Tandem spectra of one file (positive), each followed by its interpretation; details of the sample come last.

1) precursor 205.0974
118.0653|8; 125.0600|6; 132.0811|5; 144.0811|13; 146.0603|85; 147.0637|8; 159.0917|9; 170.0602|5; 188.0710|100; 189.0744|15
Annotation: Putatively Tryptophan (C11H12N2O2, [M+H]+): NC(Cc1c[nH]c2ccccc12)C(=O)O Alternative with the same formula: O=C(O)CNCc1c[nH]c2ccccc12. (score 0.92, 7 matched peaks). tR 68 s.

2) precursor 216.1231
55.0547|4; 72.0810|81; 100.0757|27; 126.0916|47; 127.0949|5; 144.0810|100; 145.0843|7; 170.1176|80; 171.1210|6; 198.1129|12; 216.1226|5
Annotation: Composition C10H18NO4+; not identified further. tR 118 s.

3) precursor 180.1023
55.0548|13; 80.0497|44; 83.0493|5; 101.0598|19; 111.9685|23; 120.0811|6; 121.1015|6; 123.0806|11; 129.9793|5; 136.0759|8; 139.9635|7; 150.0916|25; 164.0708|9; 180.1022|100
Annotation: Composition C10H14NO2+; not identified further. tR 153 s.

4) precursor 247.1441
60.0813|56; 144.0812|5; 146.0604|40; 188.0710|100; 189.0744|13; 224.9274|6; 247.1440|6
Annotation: [M+H]+ of Hypaphorine (C14H18N2O2); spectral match. C[N+](C)(C)C(Cc1c[nH]c2ccccc12)C(=O)[O-]. tR 89 s.

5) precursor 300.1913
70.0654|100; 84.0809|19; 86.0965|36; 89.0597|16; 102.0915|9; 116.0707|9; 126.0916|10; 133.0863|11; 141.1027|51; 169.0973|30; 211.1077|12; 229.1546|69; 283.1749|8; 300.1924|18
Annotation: Ion C14H26N3O4+, likely [M+H]+ of C14H25N3O4; structure open. tR 77 s.
Structure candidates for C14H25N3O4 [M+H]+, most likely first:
Ala-Pro-Ile, CCC(C)C(NC(=O)C1CCCN1C(=O)C(C)N)C(=O)O: 0.48
Ala-Pro-Leu, CC(C)CC(NC(=O)C1CCCN1C(=O)C(C)N)C(=O)O: 0.12
not listed: 0.40

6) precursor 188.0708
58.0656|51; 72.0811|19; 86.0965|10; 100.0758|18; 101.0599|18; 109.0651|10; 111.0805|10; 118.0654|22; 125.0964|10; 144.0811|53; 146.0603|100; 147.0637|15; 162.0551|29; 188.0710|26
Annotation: Composition C11H10NO2+; not identified further. May be an in-source fragment. tR 88 s.

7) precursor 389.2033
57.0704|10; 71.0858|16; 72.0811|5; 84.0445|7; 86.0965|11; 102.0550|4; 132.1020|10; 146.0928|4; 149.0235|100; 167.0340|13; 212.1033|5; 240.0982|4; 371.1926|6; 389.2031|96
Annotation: Ion C16H29N4O7+, likely [M+H]+ of C16H28N4O7; structure open. tR 56 s.

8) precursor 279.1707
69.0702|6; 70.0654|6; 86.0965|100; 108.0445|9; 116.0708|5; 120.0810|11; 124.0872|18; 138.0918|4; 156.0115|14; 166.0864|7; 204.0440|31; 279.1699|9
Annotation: Ion C15H23N2O3+, likely [M+H]+ of C15H22N2O3; structure open. tR 150 s.
Structure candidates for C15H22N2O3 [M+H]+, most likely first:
H-Ile-Phe, CCC(C)C(N)C(=O)NC(Cc1ccccc1)C(=O)O: 0.16
H-Leu-Phe-OH, CC(C)CC(N)C(=O)NC(Cc1ccccc1)C(=O)O: 0.12
not listed: 0.72

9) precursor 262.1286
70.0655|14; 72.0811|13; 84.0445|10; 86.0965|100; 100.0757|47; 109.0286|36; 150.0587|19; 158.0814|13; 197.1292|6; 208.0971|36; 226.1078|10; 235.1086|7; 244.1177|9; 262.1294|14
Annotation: Ion C11H20NO6+, likely [M+H]+ of C11H19NO6; structure open. tR 74 s.
Structure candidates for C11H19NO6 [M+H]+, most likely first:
CC(O)(CC(=O)O)CC(=O)NCCCCC(=O)O (in silico): 0.14
not listed: 0.86

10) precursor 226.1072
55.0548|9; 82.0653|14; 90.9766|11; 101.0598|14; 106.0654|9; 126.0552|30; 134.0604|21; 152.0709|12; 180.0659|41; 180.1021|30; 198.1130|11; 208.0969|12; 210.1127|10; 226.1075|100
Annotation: Ion C11H16NO4+, likely [M+H]+ of C11H15NO4; structure open. tR 117 s.

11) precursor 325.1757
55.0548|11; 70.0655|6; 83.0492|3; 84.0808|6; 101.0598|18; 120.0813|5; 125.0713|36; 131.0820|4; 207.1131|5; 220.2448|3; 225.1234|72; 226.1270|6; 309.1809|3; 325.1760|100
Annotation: Tentative composition C16H25N2O5+. Another ion of the same compound would help confirm this. tR 83 s.

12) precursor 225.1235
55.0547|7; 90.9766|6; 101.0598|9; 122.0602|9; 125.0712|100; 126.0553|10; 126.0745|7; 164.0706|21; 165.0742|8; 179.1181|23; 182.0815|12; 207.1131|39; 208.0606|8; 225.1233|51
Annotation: Ion C11H17N2O3+, likely [M+H]+ of C11H16N2O3; structure open. tR 142 s.

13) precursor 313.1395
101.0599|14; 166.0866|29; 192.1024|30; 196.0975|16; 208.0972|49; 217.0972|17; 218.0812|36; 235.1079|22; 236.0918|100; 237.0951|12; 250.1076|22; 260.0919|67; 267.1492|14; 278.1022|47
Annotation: Ion C14H21N2O6+, likely [M+H]+ of C14H20N2O6; structure open. tR 111 s.

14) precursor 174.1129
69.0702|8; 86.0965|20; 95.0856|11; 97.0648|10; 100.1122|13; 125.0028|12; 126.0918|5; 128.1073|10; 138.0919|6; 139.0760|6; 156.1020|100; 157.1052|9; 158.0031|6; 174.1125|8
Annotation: Ion C8H16NO3+, likely [M+H]+ of C8H15NO3; structure open. tR 138 s.
Structure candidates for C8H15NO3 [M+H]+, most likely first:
N-acetyl-l-leucine, CC(=O)NC(CC(C)C)C(=O)O: 0.08
acetyl (2S,3S)-2-amino-3-methylpentanoate, CCC(C)C(N)C(=O)OC(C)=O: 0.04
N-Acetyl-allo-isoleucine, CCC(C)C(NC(C)=O)C(=O)O: 0.04
N-acetyl-d-norleucine, CCCCC(NC(C)=O)C(=O)O: 0.03
not listed: 0.81

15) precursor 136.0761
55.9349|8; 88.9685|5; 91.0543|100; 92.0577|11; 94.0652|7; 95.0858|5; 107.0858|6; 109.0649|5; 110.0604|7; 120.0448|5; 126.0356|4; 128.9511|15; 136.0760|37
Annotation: Composition C8H10NO+; not identified further. tR 109 s.

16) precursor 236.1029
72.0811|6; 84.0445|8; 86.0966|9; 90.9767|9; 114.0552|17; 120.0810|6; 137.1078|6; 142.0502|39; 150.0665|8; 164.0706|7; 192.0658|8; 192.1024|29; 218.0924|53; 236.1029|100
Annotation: Composition C11H14N3O3+; not identified further. tR 69 s.

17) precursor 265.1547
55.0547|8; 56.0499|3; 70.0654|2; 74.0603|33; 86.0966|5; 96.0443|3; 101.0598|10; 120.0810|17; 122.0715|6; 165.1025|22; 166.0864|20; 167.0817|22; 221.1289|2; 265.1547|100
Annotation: Composition C14H21N2O3+; not identified further. tR 57 s.

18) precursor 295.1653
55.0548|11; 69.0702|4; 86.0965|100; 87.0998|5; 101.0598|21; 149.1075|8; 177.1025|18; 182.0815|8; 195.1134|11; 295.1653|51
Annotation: [M+H]+ of C15H22N2O4. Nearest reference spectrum Ile-Tyr, CCC(C)C(N)C(=O)NC(Cc1ccc(O)cc1)C(=O)O; the fit is partial, so an isomer is as likely. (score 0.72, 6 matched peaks). tR 63 s.

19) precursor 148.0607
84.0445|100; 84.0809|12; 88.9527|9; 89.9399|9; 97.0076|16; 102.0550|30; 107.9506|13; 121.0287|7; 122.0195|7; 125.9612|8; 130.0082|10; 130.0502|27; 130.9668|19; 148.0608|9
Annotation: C5H9NO4, seen as [M+H]+; assigned to glutamic acid, NC(CCC(=O)O)C(=O)O. tR 76 s.
Structure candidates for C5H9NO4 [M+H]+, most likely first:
glutamic acid, NC(CCC(=O)O)C(=O)O: 0.95
not listed: 0.05

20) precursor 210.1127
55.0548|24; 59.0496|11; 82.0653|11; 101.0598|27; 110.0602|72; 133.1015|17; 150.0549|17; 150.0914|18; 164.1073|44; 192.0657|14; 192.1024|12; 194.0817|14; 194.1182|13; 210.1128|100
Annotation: Composition C11H16NO3+; not identified further. tR 140 s.

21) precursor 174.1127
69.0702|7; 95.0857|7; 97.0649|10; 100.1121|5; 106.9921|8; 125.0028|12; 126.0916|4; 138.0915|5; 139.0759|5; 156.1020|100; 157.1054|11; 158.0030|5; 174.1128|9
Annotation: Ion C8H16NO3+, likely [M+H]+ of C8H15NO3; structure open. tR 113 s.
Structure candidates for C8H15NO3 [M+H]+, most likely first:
8-amino-3-oxooctanoic acid, NCCCCCC(=O)CC(=O)O: 0.10
not listed: 0.90

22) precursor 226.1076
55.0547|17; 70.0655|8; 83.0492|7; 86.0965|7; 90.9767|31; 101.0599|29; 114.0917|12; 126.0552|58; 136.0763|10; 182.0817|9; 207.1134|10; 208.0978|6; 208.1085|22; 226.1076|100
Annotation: Ion C11H16NO4+, likely [M+H]+ of C11H15NO4; structure open. tR 72 s.

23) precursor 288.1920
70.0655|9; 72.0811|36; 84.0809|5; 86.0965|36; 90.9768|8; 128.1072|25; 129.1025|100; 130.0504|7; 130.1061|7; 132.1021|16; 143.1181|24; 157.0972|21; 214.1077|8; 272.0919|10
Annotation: Ion C13H26N3O4+, likely [M+H]+ of C13H25N3O4; structure open. tR 118 s.
Structure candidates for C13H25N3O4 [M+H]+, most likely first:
Gly-Ile-Val, CCC(C)C(NC(=O)CN)C(=O)NC(C(=O)O)C(C)C: 0.07
Gly-Val-Ile, CCC(C)C(NC(=O)C(NC(=O)CN)C(C)C)C(=O)O: 0.06
not listed: 0.87

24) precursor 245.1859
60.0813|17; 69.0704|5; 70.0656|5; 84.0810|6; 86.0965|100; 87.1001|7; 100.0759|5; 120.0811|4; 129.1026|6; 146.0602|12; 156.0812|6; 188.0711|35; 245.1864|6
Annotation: Ion C12H25N2O3+, likely [M+H]+ of C12H24N2O3; structure open. tR 108 s.

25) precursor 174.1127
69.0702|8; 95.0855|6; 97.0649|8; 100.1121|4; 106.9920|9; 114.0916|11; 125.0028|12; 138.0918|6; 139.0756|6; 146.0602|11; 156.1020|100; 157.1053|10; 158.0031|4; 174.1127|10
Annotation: Ion C8H16NO3+, likely [M+H]+ of C8H15NO3; structure open. tR 81 s.
Structure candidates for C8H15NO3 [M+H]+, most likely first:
8-amino-3-oxooctanoic acid, NCCCCCC(=O)CC(=O)O: 0.10
not listed: 0.90

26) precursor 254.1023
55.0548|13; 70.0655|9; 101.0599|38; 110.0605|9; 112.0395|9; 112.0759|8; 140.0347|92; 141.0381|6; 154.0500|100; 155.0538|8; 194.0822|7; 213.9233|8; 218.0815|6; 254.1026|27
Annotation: Composition C12H16NO5+; not identified further. tR 73 s.

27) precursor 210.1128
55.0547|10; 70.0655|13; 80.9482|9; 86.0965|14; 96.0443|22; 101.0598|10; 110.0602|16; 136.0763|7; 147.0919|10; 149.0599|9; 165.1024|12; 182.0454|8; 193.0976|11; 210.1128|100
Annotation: Composition C11H16NO3+; not identified further. tR 101 s.

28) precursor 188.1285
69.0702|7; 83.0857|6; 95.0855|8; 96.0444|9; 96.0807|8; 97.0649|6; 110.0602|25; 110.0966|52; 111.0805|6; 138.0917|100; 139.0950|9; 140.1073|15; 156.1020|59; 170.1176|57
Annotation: Ion C9H18NO3+, likely [M+H]+ of C9H17NO3; structure open. tR 133 s.

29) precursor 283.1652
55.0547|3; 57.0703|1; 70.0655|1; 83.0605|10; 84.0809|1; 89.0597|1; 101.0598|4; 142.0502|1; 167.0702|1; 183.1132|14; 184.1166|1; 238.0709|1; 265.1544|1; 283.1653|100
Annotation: Tentative composition C14H23N2O4+. tR 68 s.
Structure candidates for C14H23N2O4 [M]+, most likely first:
Cc1n(CCCCC(=O)O)cc[n+]1CCCCC(=O)O (in silico): 0.16
not listed: 0.84

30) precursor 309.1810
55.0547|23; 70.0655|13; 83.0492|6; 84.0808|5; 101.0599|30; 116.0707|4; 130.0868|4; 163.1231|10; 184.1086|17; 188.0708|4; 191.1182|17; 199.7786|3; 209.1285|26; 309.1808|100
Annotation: Composition C16H25N2O4+; not identified further. tR 92 s.

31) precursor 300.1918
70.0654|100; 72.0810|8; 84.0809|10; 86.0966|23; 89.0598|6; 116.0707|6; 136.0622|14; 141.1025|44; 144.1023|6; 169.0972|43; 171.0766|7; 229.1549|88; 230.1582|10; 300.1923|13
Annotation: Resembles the [M+H]+ spectrum of diprotin A (CCC(C)C(N)C(=O)N1CCCC1C(=O)NC(C(=O)O)C(C)CC, m/z 342.2387); the precursor differs by -C3H6. Formula C14H25N3O4, [M+H]+. The link is tentative. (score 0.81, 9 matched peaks). tR 64 s.

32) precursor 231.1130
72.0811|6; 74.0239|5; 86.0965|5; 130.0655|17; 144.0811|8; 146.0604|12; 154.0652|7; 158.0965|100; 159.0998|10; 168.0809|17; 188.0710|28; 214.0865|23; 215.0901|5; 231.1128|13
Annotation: Neutral formula C13H14N2O2 ([M+H]+); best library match Tetrahydroharman-3-carboxylic acid, SMILES CC1NC(C(=O)O)Cc2c1[nH]c1ccccc21. tR 123 s.

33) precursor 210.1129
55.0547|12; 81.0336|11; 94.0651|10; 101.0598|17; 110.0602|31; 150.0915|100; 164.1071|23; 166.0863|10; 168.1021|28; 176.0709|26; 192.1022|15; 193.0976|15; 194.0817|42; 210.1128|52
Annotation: Composition C11H16NO3+; not identified further. tR 129 s.

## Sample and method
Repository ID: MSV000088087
